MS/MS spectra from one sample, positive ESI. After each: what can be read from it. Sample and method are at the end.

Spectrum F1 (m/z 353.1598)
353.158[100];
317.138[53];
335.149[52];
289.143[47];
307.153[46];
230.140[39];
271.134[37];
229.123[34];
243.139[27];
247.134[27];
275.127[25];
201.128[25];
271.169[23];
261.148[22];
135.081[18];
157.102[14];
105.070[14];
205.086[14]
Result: Unassigned. RT = 356 s

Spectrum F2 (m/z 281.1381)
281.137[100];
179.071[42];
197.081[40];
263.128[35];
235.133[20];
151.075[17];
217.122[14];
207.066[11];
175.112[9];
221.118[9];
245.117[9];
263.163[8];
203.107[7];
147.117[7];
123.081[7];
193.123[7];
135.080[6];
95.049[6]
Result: No annotation. RT = 339 s

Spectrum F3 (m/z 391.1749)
149.024[100] <C8H5O3+>;
391.174[56] <C21H27O7+ (precursor)>;
373.167[17] <C21H25O6+ (H2O lost)>;
167.034[13] <C8H7O4+>;
327.160[9] <C20H23O4+ (CH2O2 + H2O lost)>;
299.164[7] <C19H23O3+ (C2H4O4 lost)>;
345.171[7] <C20H25O5+ (CH2O2 lost)>;
355.155[7] <C21H23O5+ (2 H2O lost)>;
373.126[7];
309.148[6] <C20H21O3+ (CH6O4 lost)>;
267.138[4] <C18H19O2+>;
345.133[4] <C19H21O6+ (C2H6O lost)>;
271.132[4];
253.122[4];
95.086[3];
309.182[3];
283.170[3];
135.081[3]
Result: Likely formula C21H26O7 ([M+H]+, ion C21H27O7+). Confidence 0.74. RT = 346 s.
Structure candidates for C21H26O7 [M+H]+, most likely first: Salvinorin B, COC(=O)C1CC(O)C(=O)C2C1(C)CCC1C(=O)OC(c3ccoc3)CC12C, p=0.24; C=C1CC23CC1(O)CCC2C12C=COC(O1)C(C)(C(=O)OC)C2C3C(=O)OC, p=0.10; CCOC(=O)C1CC(O)CC2C1C1CC3(OC(c4ccoc4)CC23C)C(=O)O1, p=0.06; other, p=0.60

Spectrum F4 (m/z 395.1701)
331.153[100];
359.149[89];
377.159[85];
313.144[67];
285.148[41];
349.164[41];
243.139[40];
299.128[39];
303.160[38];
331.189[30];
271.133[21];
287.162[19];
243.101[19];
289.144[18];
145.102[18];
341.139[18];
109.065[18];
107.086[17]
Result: No annotation. RT = 352 s

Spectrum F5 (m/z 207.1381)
207.138[100] <C13H19O2+ (precursor)>;
149.096[44] <C10H13O+ (C3H6O lost)>;
189.055[41];
189.127[29] <C13H17O+ (H2O lost)>;
165.055[19];
161.133[12] <C12H17+ (CH2O2 lost)>;
147.117[11] <C11H15+ (C2H4O2 lost)>;
161.096[11] <C11H13O+ (C2H6O lost)>;
133.101[10] <C10H13+ (C3H6O2 lost)>;
171.117[9] <C13H15+ (2 H2O lost)>;
119.086[8] <C9H11+ (C4H8O2 lost)>;
105.070[8] <C8H9+>;
189.091[8];
137.059[7] <C8H9O2+ (C5H10 lost)>;
147.080[6] <C10H11O+ (C3H8O lost)>;
109.065[4] <C7H9O+ (C6H10O lost)>;
165.127[4] <C11H17O+ (C2H2O lost)>;
133.065[4] <C9H9O+ (C4H10O lost)>
Result: Ion formula C13H19O2+; adduct and structure open. Confidence 0.99. RT = 351 s

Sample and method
Source given for the study: environmental samples
Mass spectrometer: Q-Exactive
Preparation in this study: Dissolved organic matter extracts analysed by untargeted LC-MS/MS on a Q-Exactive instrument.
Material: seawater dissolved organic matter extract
Method: Q-Exactive LC-MS/MS
Dataset: DOM Scripps Pier - 02162016
